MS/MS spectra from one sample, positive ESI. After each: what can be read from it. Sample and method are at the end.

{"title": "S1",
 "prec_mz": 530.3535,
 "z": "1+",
 "peaks": {"81.0700": [43, "C6H9+"], "83.0857": [309, "C6H11+"], "87.0443": [59, "C4H7O2+"], "89.0598": [460, "C4H9O2+"], "93.0701": [45, "C7H9+"], "95.0492": 39, "95.0856": 34, "99.0441": [145, "C5H7O2+"], "105.0701": 33, "107.0856": [45, "C8H11+"], "109.0649": [46, "C7H9O+"], "111.0805": [403, "C7H11O+"], "115.0755": [68, "C6H11O2+"], "117.0547": [143, "C5H9O3+"], "119.0857": [46, "C9H11+"], "123.0807": 34, "127.0394": [54, "C6H7O3+"], "129.0913": 39, "131.0702": 32, "131.0856": [43, "C10H11+"], "133.0860": [310, "C6H13O3+"], "135.0809": 40, "137.0600": 32, "143.1068": [999, "C8H15O2+"], "145.1010": [44, "C11H13+"], "155.1067": [298, "C9H15O2+"], "169.1224": [332, "C10H17O2+"], "177.1123": [68, "C8H17O4+"], "371.2266": 62, "495.2222": 31}}
Result: Likely formula C24H48O11 ([M+NH4]+, ion C24H52NO11+). tR 7.1 min.

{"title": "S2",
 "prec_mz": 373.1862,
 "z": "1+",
 "peaks": {"81.0701": [62, "C6H9+"], "83.0494": [191, "C5H7O+"], "85.0286": [45, "C4H5O2+"], "93.0702": [42, "C7H9+"], "95.0492": [41, "C6H7O+"], "95.0856": [92, "C7H11+"], "101.0598": [260, "C5H9O2+"], "105.0700": [48, "C8H9+"], "107.0856": [61, "C8H11+"], "109.0649": [42, "C7H9O+"], "111.0441": [702, "C6H7O2+"], "119.0859": [56, "C9H11+"], "123.0806": [58, "C8H11O+"], "129.0547": [290, "C6H9O3+"], "133.1016": [49, "C10H13+"], "141.0913": 38, "145.1014": [44, "C11H13+"], "147.0655": [54, "C6H11O4+"], "149.0963": [41, "C10H13O+"], "151.0754": 37, "161.0962": 37, "169.0862": [187, "C9H13O3+"], "186.1853": 60, "187.0967": [999, "C9H15O4+"], "187.1889": 68, "227.1268": 119, "292.1628": 45, "320.1581": 46, "323.3133": 46, "324.1523": 44, "338.1310": 45, "338.1682": 81, "341.3247": 61, "355.1518": 47, "355.1960": 38, "373.1865": [249, "precursor"]}}
Result: Ion formula C18H29O8+; adduct and structure open. tR 6.6 min.

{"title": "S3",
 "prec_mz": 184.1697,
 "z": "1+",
 "peaks": {"79.0544": 27, "81.0701": [119, "C6H9+"], "83.0493": 27, "83.0858": [430, "C6H11+"], "86.0602": [87, "C4H8NO+ (C7H14 lost)"], "86.0966": 25, "93.0700": [152, "C7H9+ (C4H13NO lost)"], "95.0857": [127, "C7H11+ (C4H11NO lost)"], "96.0809": [85, "C6H10N+ (C5H12O lost)"], "97.0649": [159, "C6H9O+ (C5H13N lost)"], "97.1014": [75, "C7H13+ (C4H9NO lost)"], "98.0964": [55, "C6H12N+ (C5H10O lost)"], "100.0758": [163, "C5H10NO+ (C6H12 lost)"], "107.0858": [221, "C8H11+ (C3H11NO lost)"], "109.1014": [129, "C8H13+ (C3H9NO lost)"], "110.0604": 28, "111.0807": [192, "C7H11O+ (C4H11N lost)"], "113.1074": 492, "114.0914": [177, "C6H12NO+ (C5H10 lost)"], "121.1014": [144, "C9H13+ (C2H9NO lost)"], "123.1170": [60, "C9H15+ (C2H7NO lost)"], "124.0766": 61, "124.0839": 25, "125.0959": [48, "C8H13O+ (C3H9N lost)"], "125.1325": [72, "C9H17+ (C2H5NO lost)"], "128.1071": [89, "C7H14NO+ (C4H8 lost)"], "138.0912": 24, "139.1116": [61, "C9H15O+ (C2H7N lost)"], "139.1228": 56, "141.1389": 80, "142.1230": 25, "142.1590": [48, "C9H20N+ (C2H2O lost)"], "149.1327": [707, "C11H17+ (H2O + NH3 lost)"], "152.0704": 49, "167.1433": [469, "C11H19O+ (NH3 lost)"], "184.1695": [999, "precursor"]}}
Result: Ion formula C11H22NO+; adduct and structure open. tR 8.2 min.
Ranked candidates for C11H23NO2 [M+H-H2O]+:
  3-hydroxyundecanamide, CCCCCCCCC(O)CC(N)=O: 5%
  not listed: 95%

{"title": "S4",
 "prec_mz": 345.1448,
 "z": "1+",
 "peaks": {"227.1183": [302, "C14H15N2O+"], "240.2326": 34, "253.0976": [516, "C15H13N2O2+ (C3H8O3 lost)"], "267.1125": [73, "C16H15N2O2+ (C2H6O3 lost)"], "269.1289": [180, "C16H17N2O2+ (C2H4O3 lost)"], "271.1082": [200, "C15H15N2O3+ (C3H6O2 lost)"], "295.1081": [999, "C17H15N2O3+ (CH6O2 lost)"], "313.1183": [599, "C17H17N2O4+ (CH4O lost)"], "327.1598": 31}}
Result: Likely formula C18H20N2O5 ([M+H]+, ion C18H21N2O5+). tR 7.7 min.

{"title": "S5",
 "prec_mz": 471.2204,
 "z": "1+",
 "peaks": {"83.0494": [24, "C5H7O+"], "86.0966": 16, "93.0700": 11, "95.0493": 11, "95.0857": 12, "99.0444": 12, "101.0598": [36, "C5H9O2+"], "107.0856": 11, "111.0442": [119, "C6H7O2+"], "123.0807": 13, "129.0549": [36, "C6H9O3+"], "135.0805": 10, "169.0863": [36, "C9H13O3+"], "187.0968": [38, "C9H15O4+"], "191.0685": [23, "C9H12NaO3+"], "227.0893": [334, "C9H16NaO5+"], "245.1386": [119, "C12H21O5+"], "267.1206": [171, "C12H20NaO5+"], "281.0999": 12, "436.2077": 12, "471.2209": [999, "precursor"]}}
Result: Likely formula C21H36O10 ([M+Na]+, ion C21H36NaO10+). tR 7.1 min.

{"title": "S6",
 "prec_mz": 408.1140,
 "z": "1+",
 "peaks": {"85.0286": [145, "C4H5O2+"], "103.0391": [197, "C4H7O3+"], "113.0234": [999, "C5H5O3+"], "117.0547": 34, "243.0502": [118, "C10H11O7+"], "327.1584": 35, "345.1693": 39, "355.1529": 32, "373.1640": 82, "391.1748": 72}}
Result: Likely formula C15H18O12 ([M+NH4]+, ion C15H22NO12+). tR 6.4 min.

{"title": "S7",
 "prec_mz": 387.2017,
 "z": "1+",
 "peaks": {"81.0700": 36, "83.0494": [249, "C5H7O+"], "85.0285": 37, "93.0699": 32, "95.0856": [63, "C7H11+"], "97.0649": [102, "C6H9O+"], "105.0701": [40, "C8H9+"], "107.0855": [54, "C8H11+"], "109.0650": 33, "111.0442": [935, "C6H7O2+"], "115.0755": [190, "C6H11O2+"], "119.0854": 39, "121.1012": 36, "123.0806": [54, "C8H11O+"], "129.0547": [245, "C6H9O3+"], "133.1013": 33, "137.0602": 39, "141.0912": 31, "143.0705": [193, "C7H11O3+"], "145.1014": [44, "C11H13+"], "157.1013": 32, "159.1168": 30, "161.0809": [96, "C7H13O4+"], "161.0961": 31, "169.0862": [215, "C9H13O3+"], "201.1122": [999, "C10H17O4+"], "227.1274": [130, "C12H19O4+"], "369.2073": 34, "387.2034": [162, "precursor"]}}
Result: Tentative composition C19H31O8+. tR 8.0 min.

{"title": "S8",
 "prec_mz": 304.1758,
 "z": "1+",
 "peaks": {"131.0857": 39, "135.0805": [45, "C9H11O+"], "149.0963": [80, "C10H13O+"], "155.1068": 39, "159.0806": [84, "C11H11O+"], "163.0755": [60, "C10H11O2+"], "167.1070": 33, "177.0913": [353, "C11H13O2+"], "187.0755": [83, "C12H11O2+"], "191.1068": [58, "C12H15O2+"], "195.1016": [70, "C11H15O3+"], "205.0862": [172, "C12H13O3+ (C2H13NO3 lost)"], "209.1175": [244, "C12H17O3+ (C2H9NO3 lost)"], "219.1020": 38, "223.0969": [143, "C12H15O4+ (C2H11NO2 lost)"], "227.1275": 31, "237.1125": [999, "C13H17O4+ (CH9NO2 lost)"], "255.1232": [86, "C13H19O5+ (CH7NO lost)"], "269.1390": [104, "C14H21O5+ (H2O + NH3 lost)"], "287.1496": [51, "C14H23O6+ (NH3 lost)"]}}
Result: Ion formula C14H26NO6+; adduct and structure open. tR 6.8 min.

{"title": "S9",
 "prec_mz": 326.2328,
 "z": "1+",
 "peaks": {"81.0700": [120, "C6H9+"], "93.0700": [157, "C7H9+"], "95.0856": [167, "C7H11+"], "97.0649": [217, "C6H9O+"], "107.0856": [215, "C8H11+"], "109.1013": [145, "C8H13+"], "111.0442": [90, "C6H7O2+"], "113.0962": [231, "C7H13O+"], "119.0856": [94, "C9H11+"], "121.1012": [127, "C9H13+"], "133.1013": [99, "C10H13+"], "135.0805": [121, "C9H11O+"], "145.1014": [93, "C11H13+"], "149.0962": [117, "C10H13O+"], "149.1327": [739, "C11H17+"], "155.1068": [999, "C9H15O2+"], "167.0708": [108, "C9H11O3+"], "167.1431": [245, "C11H19O+"], "171.1167": [96, "C13H15+"], "184.1697": [346, "C11H22NO+"], "217.1222": 90, "218.1623": 96, "231.1383": [149, "C15H19O2+ (C3H13NO2 lost)"], "235.1326": 115, "245.1540": [108, "C16H21O2+ (C2H11NO2 lost)"], "249.1488": [139, "C15H21O3+ (C3H11NO lost)"], "259.1332": 154, "263.1642": [127, "C16H23O3+ (C2H9NO lost)"], "266.2115": [395, "C16H28NO2+ (C2H4O2 lost)"], "277.1436": 222, "290.1834": 120, "291.1593": 268, "291.1955": [193, "C18H27O3+ (H2O + NH3 lost)"], "294.2064": [956, "C17H28NO3+ (CH4O lost)"], "309.1337": 107, "309.1697": 276}}
Result: Ion formula C18H32NO4+; adduct and structure open. tR 8.0 min.

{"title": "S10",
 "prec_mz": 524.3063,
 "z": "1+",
 "peaks": {"81.0702": [65, "C6H9+"], "87.0443": [52, "C4H7O2+"], "89.0599": [276, "C4H9O2+"], "99.0442": [999, "C5H7O2+"], "99.0806": [57, "C6H11O+"], "107.0858": 31, "133.0861": [376, "C6H13O3+"], "231.1592": [43, "C12H23O4+"], "303.1807": [127, "C15H27O6+"], "357.1913": 141}}
Result: Likely formula C24H42O11 ([M+NH4]+, ion C24H46NO11+). tR 8.1 min.

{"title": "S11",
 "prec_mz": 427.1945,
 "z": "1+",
 "peaks": {"81.0702": [17, "C6H9+"], "83.0494": [31, "C5H7O+"], "89.0598": [18, "C4H9O2+"], "93.0699": [14, "C7H9+"], "95.0492": [13, "C6H7O+"], "95.0857": [18, "C7H11+"], "97.0649": [16, "C6H9O+"], "99.0441": [15, "C5H7O2+"], "101.0599": [59, "C5H9O2+"], "105.0701": [14, "C8H9+"], "107.0856": [18, "C8H11+"], "109.0650": [15, "C7H9O+"], "109.1012": [13, "C8H13+"], "111.0442": [149, "C6H7O2+"], "115.0754": [28, "C6H11O2+"], "117.0548": [33, "C5H9O3+"], "123.0809": [13, "C8H11O+"], "129.0547": [38, "C6H9O3+"], "133.0862": [16, "C6H13O3+"], "133.1009": [14, "C10H13+"], "143.0705": [31, "C7H11O3+"], "161.0810": [13, "C7H13O4+"], "169.0864": [26, "C9H13O3+"], "169.1225": [62, "C10H17O2+"], "170.1259": 68, "183.0631": [92, "C7H12NaO4+"], "187.0966": [20, "C9H15O4+"], "191.0683": [17, "C9H12NaO3+"], "197.1539": [14, "C12H21O2+"], "198.1572": 25, "201.1122": [116, "C10H17O4+"], "223.0945": [39, "C10H16NaO4+"], "227.0893": [287, "C9H16NaO5+"], "245.1382": [60, "C12H21O5+"], "267.1205": [151, "C12H20NaO5+"], "427.1945": [999, "precursor"]}}
Result: Likely formula C19H32O9 ([M+Na]+, ion C19H32NaO9+). tR 8.0 min.

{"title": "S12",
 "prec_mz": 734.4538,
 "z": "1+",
 "peaks": {"81.0702": [93, "C6H9+"], "87.0443": [158, "C4H7O2+"], "89.0599": [794, "C4H9O2+"], "99.0443": [999, "C5H7O2+"], "99.0806": [146, "C6H11O+"], "117.0548": [43, "C5H9O3+"], "131.0706": [45, "C6H11O3+"], "133.0861": [517, "C6H13O3+"], "143.0707": 33, "143.1068": [64, "C8H15O2+"], "177.1126": [94, "C8H17O4+"], "187.1333": [45, "C10H19O3+"], "215.1281": [89, "C11H19O4+"]}}
Result: Likely formula C33H64O16 ([M+NH4]+, ion C33H68NO16+). tR 6.8 min.

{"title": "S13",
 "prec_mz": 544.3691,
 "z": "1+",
 "peaks": {"81.0702": [64, "C6H9+"], "83.0858": [98, "C6H11+"], "87.0441": 39, "89.0599": [383, "C4H9O2+"], "93.0700": 34, "95.0493": [40, "C6H7O+"], "95.0856": 35, "97.1013": [410, "C7H13+"], "99.0443": [57, "C5H7O2+"], "107.0856": [78, "C8H11+"], "109.0651": 32, "117.0546": [41, "C5H9O3+"], "119.0859": 34, "125.0963": [725, "C8H13O+"], "133.0861": [266, "C6H13O3+"], "135.0804": 31, "145.1014": [48, "C11H13+"], "157.1226": [999, "C9H17O2+"], "169.1226": [346, "C10H17O2+"], "177.1123": [67, "C8H17O4+"], "209.1164": 32, "289.1204": 35, "371.2280": [72, "C16H35O9+"]}}
Result: Likely formula C25H50O11 ([M+NH4]+, ion C25H54NO11+). Class: Fatty Acyls. tR 7.9 min.

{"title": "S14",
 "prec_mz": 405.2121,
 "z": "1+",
 "peaks": {"83.0494": [138, "C5H7O+"], "95.0857": 39, "97.0649": [57, "C6H9O+"], "101.0598": [83, "C5H9O2+"], "107.0856": 39, "111.0442": [634, "C6H7O2+"], "115.0754": [114, "C6H11O2+"], "123.0806": 33, "129.0547": [192, "C6H9O3+"], "143.0705": [139, "C7H11O3+"], "161.0811": [54, "C7H13O4+"], "169.0862": [123, "C9H13O3+"], "187.0968": [120, "C9H15O4+"], "201.1122": [999, "C10H17O4+"], "227.1261": 41, "245.1385": [470, "C12H21O5+"], "387.2069": 86}}
Result: Likely formula C19H32O9 ([M+H]+, ion C19H33O9+). tR 8.0 min.

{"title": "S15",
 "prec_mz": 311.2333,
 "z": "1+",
 "peaks": {"81.0701": [93, "C6H9+"], "93.0700": [146, "C7H9+"], "95.0856": [59, "C7H11+"], "100.0758": [74, "C5H10NO+"], "107.0856": [168, "C8H11+"], "111.0441": [86, "C6H7O2+"], "111.0806": [115, "C7H11O+"], "121.1013": [81, "C9H13+"], "123.1168": [63, "C9H15+"], "128.0707": [82, "C6H10NO2+"], "145.1013": [65, "C11H13+"], "149.1327": [414, "C11H17+"], "155.1068": [84, "C9H15O2+"], "156.1103": 118, "159.1170": [62, "C12H15+"], "163.0757": [67, "C10H11O2+"], "166.1593": [160, "C11H20N+"], "167.1432": [747, "C11H19O+"], "173.0962": 88, "177.0913": 88, "184.1697": [240, "C11H22NO+"], "187.1119": 61, "191.1068": 70, "205.0862": 128, "205.1225": 69, "215.1072": 59, "219.1020": 92, "233.1177": 114, "247.1330": 60, "251.1270": 86, "266.2118": [310, "C16H28NO2+ (CH3NO lost)"], "276.1966": [71, "C17H26NO2+ (H2O + NH3 lost)"], "279.1235": 70, "293.1389": 62, "294.2067": [999, "C17H28NO3+ (NH3 lost)"], "311.2342": [162, "precursor"]}}
Result: Tentative composition C17H31N2O3+. tR 6.9 min.

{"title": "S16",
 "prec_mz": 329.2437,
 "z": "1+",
 "peaks": {"83.0485": [47, "C5H7O+"], "85.0641": [56, "C5H9O+"], "88.1122": [88, "C5H14N+"], "93.0699": [45, "C7H9+"], "100.0758": [558, "C5H10NO+"], "107.0857": [61, "C8H11+"], "115.0756": [203, "C6H11O2+"], "119.0857": [46, "C9H11+"], "133.1012": [44, "C10H13+"], "135.0806": [48, "C9H11O+"], "145.1015": [61, "C11H13+"], "149.0963": [50, "C10H13O+"], "156.1022": [46, "C8H14NO2+"], "161.1074": [64, "C10H13N2+"], "164.1070": [87, "C10H14NO+"], "170.1542": [556, "C10H20NO+"], "173.0963": [69, "C12H13O+"], "177.0914": [60, "C11H13O2+"], "191.1068": 57, "192.1019": 293, "198.1491": [999, "C11H20NO2+"], "205.0864": 84, "205.1222": 45, "209.1175": 43, "210.1130": 151, "219.1014": 77, "233.1169": 62, "242.1390": [307, "C12H20NO4+ (C5H13N lost)"], "247.0955": 49, "251.1264": 59, "269.1175": 43, "279.1232": 43, "294.1442": 61, "311.1685": 43, "312.1557": 42, "329.2469": [326, "precursor"]}}
Result: Likely formula C17H32N2O4 ([M+H]+, ion C17H33N2O4+). tR 6.6 min.

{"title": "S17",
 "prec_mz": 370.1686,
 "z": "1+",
 "peaks": {"79.0545": [163, "C6H7+"], "81.0701": [311, "C6H9+"], "85.0108": [55, "C4H5S+"], "85.0650": [280, "C5H9O+"], "94.0652": [196, "C6H8N+"], "95.0856": [84, "C7H11+"], "97.0108": [54, "C5H5S+"], "102.0550": [86, "C4H8NO2+"], "105.0700": [183, "C8H9+"], "107.0856": [147, "C8H11+"], "109.0649": [326, "C7H9O+"], "111.0264": [109, "C6H7S+"], "122.0965": [999, "C8H12N+"], "123.0805": [171, "C8H11O+"], "126.0550": [63, "C6H8NO2+"], "127.0754": [364, "C7H11O2+"], "128.0529": [497, "C6H10NS+"], "133.0649": [381, "C9H9O+"], "136.0758": [88, "C8H10NO+"], "139.0576": [232, "C8H11S+"], "147.1169": [84, "C11H15+"], "150.0915": [559, "C9H12NO+"], "151.0755": [364, "C9H11O2+"], "164.1071": [313, "C10H14NO+"], "167.0527": [682, "C9H11OS+"], "168.1020": [143, "C9H14NO2+"], "170.0635": [315, "C8H12NOS+"], "184.0791": [107, "C9H14NOS+"], "192.1019": [675, "C11H14NO2+"], "210.1127": [122, "C11H16NO3+"], "226.0898": [605, "C11H16NO2S+"], "275.1643": [53, "C17H23O3+ (CH5NO2S lost)"], "289.1799": [66, "C18H25O3+ (H3NO2S lost)"], "307.1910": [60, "C18H27O4+ (HNOS lost)"], "335.1853": 97, "352.1573": [70, "C18H26NO4S+ (H2O lost)"]}}
Result: Likely formula C18H27NO5S ([M+H]+, ion C18H28NO5S+). tR 8.0 min.

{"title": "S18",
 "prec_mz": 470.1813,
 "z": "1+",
 "peaks": {"89.0598": [113, "C4H9O2+"], "99.0442": [999, "C5H7O2+"], "110.0965": [222, "C7H12N+"], "123.0441": [222, "C7H7O2+"], "138.0915": [216, "C8H12NO+"], "151.0393": [110, "C8H7O3+"], "165.0549": [708, "C9H9O3+"], "189.0184": 202, "193.0495": [236, "C10H9O4+"], "240.1021": [798, "C15H14NO2+"], "259.0604": [322, "C14H11O5+"], "268.0972": [126, "C16H14NO3+"], "280.0971": [172, "C17H14NO3+"], "282.1129": [129, "C17H16NO3+"], "308.0917": [382, "C18H14NO4+"], "308.1284": [394, "C19H18NO3+"], "332.1285": [107, "C21H18NO3+"], "350.1389": [738, "C21H20NO4+"], "360.1230": [169, "C22H18NO4+"], "374.1380": [118, "C23H20NO4+ (C2H8O4 lost)"], "375.1414": 130, "378.1337": [395, "C22H20NO5+ (C3H8O3 lost)"], "382.1653": [408, "C22H24NO5+ (C3H4O3 lost)"], "389.1586": 124, "392.1495": [670, "C23H22NO5+ (C2H6O3 lost)"], "400.1762": [143, "C22H26NO6+ (C3H2O2 lost)"], "402.1329": [136, "C24H20NO5+ (CH8O3 lost)"], "403.1842": 116, "410.1592": [168, "C23H24NO6+ (C2H4O2 lost)"], "417.1983": 175, "420.1444": [547, "C24H22NO6+ (CH6O2 lost)"], "421.1404": 110, "424.1757": [868, "C24H26NO6+ (CH2O2 lost)"], "435.1533": 186, "435.2051": 140, "452.1703": [720, "C25H26NO7+ (H2O lost)"]}}
Result: Ion formula C25H28NO8+; adduct and structure open. tR 6.4 min.

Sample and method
Source given for the study: Ocean Environmental Samples
Acquired on: Q Exactive
Method: Q Exactive
Title: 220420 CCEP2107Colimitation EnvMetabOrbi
